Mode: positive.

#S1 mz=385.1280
strong (>30%): 281.081 [C17H13O4+] 313.106 311.091 [C18H15O5+ (C3H6O2 lost)] 343.117 [C19H19O6+ (C2H2O lost)] 328.094 [C18H16O6+•] 253.086 [C16H13O3+] 385.128 [C21H21O7+ precursor] 341.102 [C19H17O6+ (C2H4O lost)]
medium (5-30%): 251.070 [C16H11O3+] 295.097 [C18H15O4+ (C3H6O3 lost)] 355.118 [C20H19O6+ (CH2O lost)] 252.077 280.073 [C17H12O4+•] 298.083 238.063 [C15H10O3+•] 301.072 [C16H13O6+ (C5H8O lost)] 282.087 367.119 [C21H19O6+ (H2O lost)] 283.060 [C16H11O5+] 237.055 [C15H9O3+] 267.065 [C16H11O4+] 266.058 [C16H10O4+•] 353.103 [C20H17O6+ (CH4O lost)] 279.066 [C17H11O4+] 312.097 323.092 [C19H15O5+ (C2H6O2 lost)] 297.076 [C17H13O5+ (C4H8O2 lost)] 313.071 [C17H13O6+ (C4H8O lost)]
Assignment: Composition C21H21O7+; not identified further. Collision energy 27.5.

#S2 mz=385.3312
strong (>30%): 385.331 [C23H45O4+ precursor] 69.071 [C5H9+] 55.055 [C4H7+] 57.071 [C4H9+] 83.086 [C6H11+] 97.102 [C7H13+] 71.086 [C5H11+] 95.086 [C7H11+] 81.071 [C6H9+]
medium (5-30%): 67.055 [C5H7+] 57.034 [C3H5O+] 85.102 [C6H13+] 109.101 [C8H13+] 135.117 [C10H15+] 93.070 [C7H9+] 367.321 [C23H43O3+ (H2O lost)] 121.101 [C9H13+] 293.284 [C20H37O+ (C3H8O3 lost)] 97.065 [C6H9O+] 107.086 [C8H11+] 149.133 [C11H17+] 79.055 [C6H7+] 111.117 [C8H15+] 111.081 [C7H11O+] 125.096 [C8H13O+] 139.112 [C9H15O+] 275.275 163.148 [C12H19+]
Assignment: C23H45O4+; most likely C23H44O4 as [M+H]+. No structure assigned. Collision energy 27.5.

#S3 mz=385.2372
strong (>30%): 385.237 [C24H33O4+ precursor] 229.159 [C16H21O+] 287.201 [C19H27O2+ (C5H6O2 lost)] 281.081 311.091 343.117 367.227 [C24H31O3+ (H2O lost)] 119.086 [C9H11+] 175.112 [C12H15O+] 211.148 [C16H19+] 145.101 [C11H13+] 105.070 [C8H9+]
medium (5-30%): 157.101 [C12H13+] 171.117 [C13H15+] 328.094 109.065 [C7H9O+] 147.117 [C11H15+] 133.101 [C10H13+] 93.070 [C7H9+] 107.086 [C8H11+] 137.060 [C8H9O2+] 81.071 [C6H9+] 143.086 [C11H11+] 163.112 [C11H15O+] 95.086 [C7H11+] 269.190 [C19H25O+] 159.117 [C12H15+] 97.029 [C5H5O2+]
Assignment: Composition C24H33O4+; not identified further. Collision energy 27.5.

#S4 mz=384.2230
strong (>30%): 169.123 [C10H17O2+] 81.071 [C6H9+] 55.055 [C4H7+]
medium (5-30%): 252.073 71.050 [C4H7O+] 83.050 [C5H7O+] 105.070 [C8H9+] 162.078 223.095 223.058 185.043 222.077 136.062 151.112 [C10H15O+] 85.029 [C4H5O2+] 97.065 [C6H9O+] 107.086 [C8H11+] 109.102 [C8H13+] 79.055 [C6H7+] 123.117 [C9H15+] 127.112 [C8H15O+] 67.055 [C5H7+] 192.052 222.045 122.097 204.065 [C11H10NO3+] 152.071 [C8H10NO2+]
weak (<5%): 69.034 [C4H5O+]
Assignment: C16H34NO9+; most likely C16H30O9 as [M+NH4]+. No structure assigned. Collision energy 27.5.

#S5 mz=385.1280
strong (>30%): 281.081 [C17H13O4+] 311.091 [C18H15O5+ (C3H6O2 lost)] 385.128 [C21H21O7+ precursor] 343.118 [C19H19O6+ (C2H2O lost)] 313.107 [C18H17O5+ (C3H4O2 lost)] 328.094 [C18H16O6+•] 253.086 [C16H13O3+] 353.101 367.118 [C21H19O6+ (H2O lost)] 325.107 [C19H17O5+ (C2H4O2 lost)] 251.070 [C16H11O3+] 269.081 [C16H13O4+] 293.080 279.066 [C17H11O4+]
medium (5-30%): 243.065 [C14H11O4+] 280.073 [C17H12O4+•] 238.063 [C15H10O3+•] 295.096 [C18H15O4+ (C3H6O3 lost)] 323.091 [C19H15O5+ (C2H6O2 lost)] 263.070 [C17H11O3+] 313.070 [C17H13O6+ (C4H8O lost)] 235.075 [C16H11O2+] 252.078 [C16H12O3+•] 239.070 [C15H11O3+] 355.117 [C20H19O6+ (CH2O lost)] 265.086 [C17H13O3+] 237.055 [C15H9O3+] 267.065 [C16H11O4+]
Assignment: Composition C21H21O7+; not identified further. Collision energy 27.5.

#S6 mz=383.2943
strong (>30%): 119.086 [C9H11+] 383.294 [C26H39O2+ precursor] 95.086 [C7H11+] 243.211 [C18H27+] 161.133 [C12H17+] 159.117 [C12H15+] 69.071 [C5H9+] 105.070 [C8H9+] 121.101 [C9H13+] 107.086 [C8H11+] 145.101 [C11H13+] 133.101 [C10H13+] 173.133 [C13H17+] 93.070 [C7H9+] 187.148 [C14H19+] 109.102 [C8H13+] 81.071 [C6H9+] 131.086 [C10H11+] 147.117 [C11H15+] 123.117 [C9H15+]
medium (5-30%): 67.055 [C5H7+] 55.055 [C4H7+] 135.117 [C10H15+] 301.216 [C20H29O2+ (C6H10 lost)] 149.132 [C11H17+] 161.096 [C11H13O+] 177.164 [C13H21+] 83.086 [C6H11+]
Assignment: Composition C26H39O2+; not identified further. Collision energy 27.5.

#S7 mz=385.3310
strong (>30%): 385.331 [C23H45O4+ precursor] 69.071 [C5H9+] 55.055 [C4H7+] 83.086 [C6H11+] 57.071 [C4H9+] 81.070 [C6H9+] 95.086 [C7H11+] 97.102 [C7H13+] 71.086 [C5H11+]
medium (5-30%): 67.055 [C5H7+] 57.034 [C3H5O+] 93.070 [C7H9+] 121.101 [C9H13+] 85.102 [C6H13+] 367.320 109.101 [C8H13+] 293.284 [C20H37O+ (C3H8O3 lost)] 135.117 [C10H15+] 107.086 [C8H11+] 97.065 [C6H9O+] 79.055 [C6H7+] 111.117 [C8H15+] 125.096 [C8H13O+] 149.133 [C11H17+] 139.112 [C9H15O+] 111.081 [C7H11O+] 275.273 [C20H35+] 163.148 [C12H19+]
Assignment: C23H45O4+; most likely C23H44O4 as [M+H]+. No structure assigned. Collision energy 27.5.

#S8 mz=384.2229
strong (>30%): 187.133 [C10H19O3+] 81.071 [C6H9+] 187.097 [C9H15O4+] 151.076 [C9H11O2+] 223.094
medium (5-30%): 169.122 [C10H17O2+] 123.081 [C8H11O+] 85.029 [C4H5O2+] 123.117 [C9H15+] 151.112 [C10H15O+] 169.086 [C9H13O3+] 95.086 [C7H11+] 71.050 [C4H7O+] 205.108 [C9H17O5+] 109.102 [C8H13+] 157.122 [C9H17O2+] 97.066 [C6H9O+] 141.091 [C8H13O2+] 125.060 [C7H9O2+] 83.050 [C5H7O+] 237.958 69.071 [C5H9+] 107.086 [C8H11+] 111.118 [C8H15+] 139.112 [C9H15O+] 127.039 [C6H7O3+] 143.071 [C7H11O3+] 79.055 [C6H7+]
Assignment: C16H34NO9+; most likely C16H30O9 as [M+NH4]+. No structure assigned. Collision energy 27.5.

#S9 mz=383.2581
strong (>30%): 93.070 [C7H9+] 105.070 [C8H9+] 383.258 [C25H35O3+ precursor] 221.154 [C14H21O2+] 119.086 [C9H11+] 91.055 [C7H7+] 107.086 [C8H11+] 165.091 [C10H13O2+] 145.101 [C11H13+] 121.101 [C9H13+] 151.076 [C9H11O2+] 353.138 95.086 [C7H11+] 81.071 [C6H9+] 157.101 [C12H13+] 95.050 [C6H7O+] 67.055 [C5H7+] 203.144 [C14H19O+] 79.055 [C6H7+]
medium (5-30%): 123.081 [C8H11O+] 351.122 131.086 [C10H11+] 109.065 [C7H9O+] 133.101 [C10H13+] 352.130 147.080 [C10H11O+] 143.086 [C11H11+] 314.078
Assignment: C25H35O3+; most likely C25H34O3 as [M+H]+. No structure assigned. Collision energy 27.5.
Ranked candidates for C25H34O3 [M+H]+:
  0.25 5,6-epoxy-3-hydroxy-5,6-dihydro-12'-apo-beta-caroten-12'-al, CC(C=O)=CC=CC=C(C)C=CC=C(C)C=CC12OC1(C)CC(O)CC2(C)C
  0.04 CC(C=O)=CC=CC=C(C)C=CC=C(C)C=C=C1C(C)(C)CC(O)CC1(C)O
  0.03 CC(C=CC=C(C)C=CC1=C(C)C(=O)C(O)CC1(C)C)=CC=CC=C(C)CO (in silico)
  0.68 something else

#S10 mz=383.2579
strong (>30%): 93.070 [C7H9+] 105.070 [C8H9+] 383.257 [C25H35O3+ precursor] 221.154 [C14H21O2+] 119.086 [C9H11+] 107.086 [C8H11+] 91.055 [C7H7+] 121.101 [C9H13+] 95.086 [C7H11+] 165.091 [C10H13O2+] 145.101 [C11H13+] 157.101 [C12H13+] 151.076 [C9H11O2+] 131.086 [C10H11+] 133.101 [C10H13+] 81.071 [C6H9+] 67.055 [C5H7+] 203.143 [C14H19O+] 79.055 [C6H7+] 123.081 [C8H11O+] 323.091
medium (5-30%): 109.065 [C7H9O+] 352.123 143.086 [C11H11+] 95.050 [C6H7O+] 147.081 [C10H11O+] 149.096 [C10H13O+] 109.102 [C8H13+]
Assignment: C25H35O3+; most likely C25H34O3 as [M+H]+. No structure assigned. Collision energy 27.5.
Ranked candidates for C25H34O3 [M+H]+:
  0.25 5,6-epoxy-3-hydroxy-5,6-dihydro-12'-apo-beta-caroten-12'-al, CC(C=O)=CC=CC=C(C)C=CC=C(C)C=CC12OC1(C)CC(O)CC2(C)C
  0.04 CC(C=O)=CC=CC=C(C)C=CC=C(C)C=C=C1C(C)(C)CC(O)CC1(C)O
  0.03 CC(C=CC=C(C)C=CC1=C(C)C(=O)C(O)CC1(C)C)=CC=CC=C(C)CO (in silico)
  0.68 something else

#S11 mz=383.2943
strong (>30%): 95.086 [C7H11+] 107.086 [C8H11+] 243.211 [C18H27+] 383.295 [C26H39O2+ precursor] 81.071 [C6H9+] 93.070 [C7H9+] 149.133 [C11H17+] 147.117 [C11H15+] 105.070 [C8H9+] 163.148 [C12H19+] 119.086 [C9H11+] 109.102 [C8H13+] 121.102 [C9H13+] 365.211 145.101 [C11H13+] 159.117 [C12H15+] 83.050 [C5H7O+] 135.117 [C10H15+]
medium (5-30%): 133.101 [C10H13+] 67.055 [C5H7+] 69.071 [C5H9+] 131.086 [C10H11+] 123.117 [C9H15+] 79.055 [C6H7+] 55.055 [C4H7+] 157.101 [C12H13+] 91.055 [C7H7+] 187.148 [C14H19+]
Assignment: Composition C26H39O2+; not identified further. Class: Steroids and steroid derivatives. Collision energy 27.5.

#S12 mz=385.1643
strong (>30%): 247.096 [C14H15O4+] 339.159 [C21H23O4+ (CH2O2 lost)] 165.055 [C9H9O3+] 385.166 [C22H25O6+ precursor]
medium (5-30%): 219.101 [C13H15O3+] 203.106 [C13H15O2+] 188.083 [C12H12O2+•] 311.091 [C18H15O5+ (C4H10O lost)] 281.081 [C17H13O4+] 151.075 [C9H11O2+] 191.107 [C12H15O2+] 343.117 309.112 [C19H17O4+ (C3H8O2 lost)] 293.117 313.107 [C18H17O5+ (C4H8O lost)] 324.135 340.163 328.093 204.078 281.117 160.088 357.170 [C21H25O5+ (CO lost)] 308.140 145.065 [C10H9O+] 248.102 253.085 159.080 [C11H11O+] 175.076 [C11H11O2+]
Assignment: Composition C22H25O6+; not identified further. Collision energy 27.5.

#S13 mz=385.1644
strong (>30%): 385.164 [C22H25O6+ precursor] 353.138 [C21H21O5+ (CH4O lost)] 355.154 [C21H23O5+ (CH2O lost)] 316.094 [C17H16O6+•] 323.127
medium (5-30%): 343.118 [C19H19O6+ (C3H6 lost)] 354.145 295.133 [C19H19O3+ (C3H6O3 lost)] 329.102 [C18H17O6+ (C4H8 lost)] 285.075 [C16H13O5+] 311.092 [C18H15O5+ (C4H10O lost)] 297.076 [C17H13O5+ (C5H12O lost)] 265.086 [C17H13O3+] 263.107 [C18H15O2+] 280.109 [C18H16O3+•] 211.075 315.086 301.070 [C16H13O6+ (C6H12 lost)] 321.112 225.090 291.101 [C19H15O3+ (C3H10O3 lost)] 269.081 [C16H13O4+] 308.104 325.143 255.065 [C15H11O4+] 293.117 [C19H17O3+ (C3H8O3 lost)] 327.159 [C20H23O4+ (C2H2O2 lost)] 270.052 [C15H10O5+•]
Assignment: Level 3: related to the [M+H-H2O]+ ion of Gomisin O, COc1cc2c(c(OC)c1OC)-c1c(cc3c(c1OC)OCO3)CC(C)C(C)C2O, with -CH2 (-14.0157 Da). That gives C22H25O6+. The link is tentative. Collision energy 27.5.

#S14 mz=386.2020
strong (>30%): 85.029 [C4H5O2+] 73.029 [C3H5O2+] 97.029 [C5H5O2+] 145.050 [C6H9O4+] 133.050 [C5H9O4+] 69.034 [C4H5O+] 127.039 [C6H7O3+]
medium (5-30%): 163.060 [C6H11O5+] 115.039 [C5H7O3+] 57.034 [C3H5O+] 61.029 [C2H5O2+] 55.019 [C3H3O+] 109.029 [C6H5O2+] 225.110 241.071 87.045 [C4H7O2+] 81.034 [C5H5O+] 259.081 91.040 [C3H7O3+] 225.073
weak (<5%): 95.050 [C6H7O+] 207.066 [C11H11O4+] 71.014 [C3H3O2+] 70.066 223.060
Assignment: C15H32NO10+; most likely C15H28O10 as [M+NH4]+. No structure assigned. Collision energy 27.5.

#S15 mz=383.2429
strong (>30%): 81.071 [C6H9+] 67.055 [C5H7+] 79.055 [C6H7+] 55.055 [C4H7+] 93.070 [C7H9+] 97.102 [C7H13+] 291.195 [C18H27O3+ (C3H8O3 lost)] 189.112 [C9H17O4+] 123.081 [C8H11O+] 125.096 [C8H13O+] 107.086 [C8H11+] 95.086 [C7H11+] 119.086 [C9H11+] 69.071 [C5H9+] 91.055 [C7H7+]
medium (5-30%): 105.070 [C8H9+] 111.044 [C6H7O2+] 83.050 [C5H7O+] 83.086 [C6H11+] 109.102 [C8H13+] 57.034 [C3H5O+] 163.112 [C11H15O+] 95.050 [C6H7O+] 273.185 [C18H25O2+] 81.034 [C5H5O+] 145.101 [C11H13+] 55.019 [C3H3O+] 97.065 [C6H9O+]
Assignment: Composition C21H35O6+; not identified further. Collision energy 27.5.

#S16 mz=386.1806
strong (>30%): 224.128 [C12H18NO3+] 160.112 [C11H14N+] 178.123 [C11H16NO+]
medium (5-30%): 105.070 [C8H9+] 85.029 [C4H5O2+] 120.081 [C8H10N+] 206.118 [C12H16NO2+] 69.034 [C4H5O+] 97.029 [C5H5O2+]
weak (<5%): 118.065 [C8H8N+] 225.131 103.055 [C8H7+]
Assignment: C18H28NO8+; most likely C18H27NO8 as [M+H]+. No structure assigned. Class: Carboxylic acids and derivatives. Collision energy 27.5.
Ranked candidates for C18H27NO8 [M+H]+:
  0.21 CC(CNC(Cc1ccccc1)C(=O)O)OC1OC(CO)C(O)C(O)C1O (in silico)
  0.79 something else

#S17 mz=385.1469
strong (>30%): 223.094 [C10H16NaO4+] 385.146 [C16H26NaO9+ precursor]
weak (<5%): 224.098
Assignment: C16H26NaO9+; most likely C16H26O9 as [M+Na]+. No structure assigned. Collision energy 27.5.

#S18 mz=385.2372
strong (>30%): 385.238 [C24H33O4+ precursor] 229.159 [C16H21O+] 287.201 [C19H27O2+ (C5H6O2 lost)] 367.227 [C24H31O3+ (H2O lost)] 175.112 [C12H15O+] 211.148 [C16H19+] 105.070 [C8H9+] 119.086 [C9H11+]
medium (5-30%): 157.101 [C12H13+] 145.101 [C11H13+] 171.117 [C13H15+] 109.065 [C7H9O+] 163.112 [C11H15O+] 143.086 [C11H11+] 81.071 [C6H9+] 147.117 [C11H15+] 107.086 [C8H11+] 269.190 [C19H25O+] 137.060 [C8H9O2+] 93.070 [C7H9+] 133.101 [C10H13+] 159.117 [C12H15+] 91.055 [C7H7+] 95.086 [C7H11+] 207.101 [C12H15O3+] 97.029 [C5H5O2+] 169.101 [C13H13+] 257.190 [C18H25O+]
Assignment: Composition C24H33O4+; not identified further. Collision energy 27.5.

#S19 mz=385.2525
strong (>30%): 385.254 [C28H33O+ precursor]
medium (5-30%): 157.101 [C12H13+] 209.132 [C16H17+] 289.196 [C22H25+ (C6H8O lost)] 197.132 [C15H17+] 223.148 [C17H19+] 235.148 [C18H19+] 123.081 [C8H11O+] 259.149 [C20H19+] 261.164 [C20H21+] 221.132 [C17H17+] 245.132 [C19H17+] 105.070 [C8H9+] 247.148 [C19H19+] 142.078 [C11H10+•] 195.117 [C15H15+] 161.096 [C11H13O+] 231.117 [C18H15+] 107.086 [C8H11+] 207.117 [C16H15+] 171.117 [C13H15+] 193.101 [C15H13+] 121.065 [C8H9O+] 95.086 [C7H11+] 93.070 [C7H9+] 135.081 [C9H11O+] 179.085 [C14H11+] 119.086 [C9H11+]
Assignment: The ion is best explained as C28H33O+. Collision energy 27.5.

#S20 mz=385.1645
strong (>30%): 137.060 [C8H9O2+] 175.075 [C11H11O2+]
medium (5-30%): 151.075 [C9H11O2+] 195.102 [C11H15O3+] 171.081 [C12H11O+] 367.154 [C22H23O5+ (H2O lost)] 143.086 [C11H11+] 203.106 [C13H15O2+] 122.037 128.062 323.127 133.065 [C9H9O+] 385.165 [C22H25O6+ precursor]
weak (<5%): 317.117 [C21H17O3+ (CH8O3 lost)] 335.128 [C21H19O4+ (CH6O2 lost)] 91.055 [C7H7+] 105.070 [C8H9+] 115.055 [C9H7+] 138.063
Assignment: Composition C22H25O6+; not identified further. Collision energy 27.5.

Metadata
Study organism: Schisandra chinensis
Mass spectrometer: Q Exactive
Title: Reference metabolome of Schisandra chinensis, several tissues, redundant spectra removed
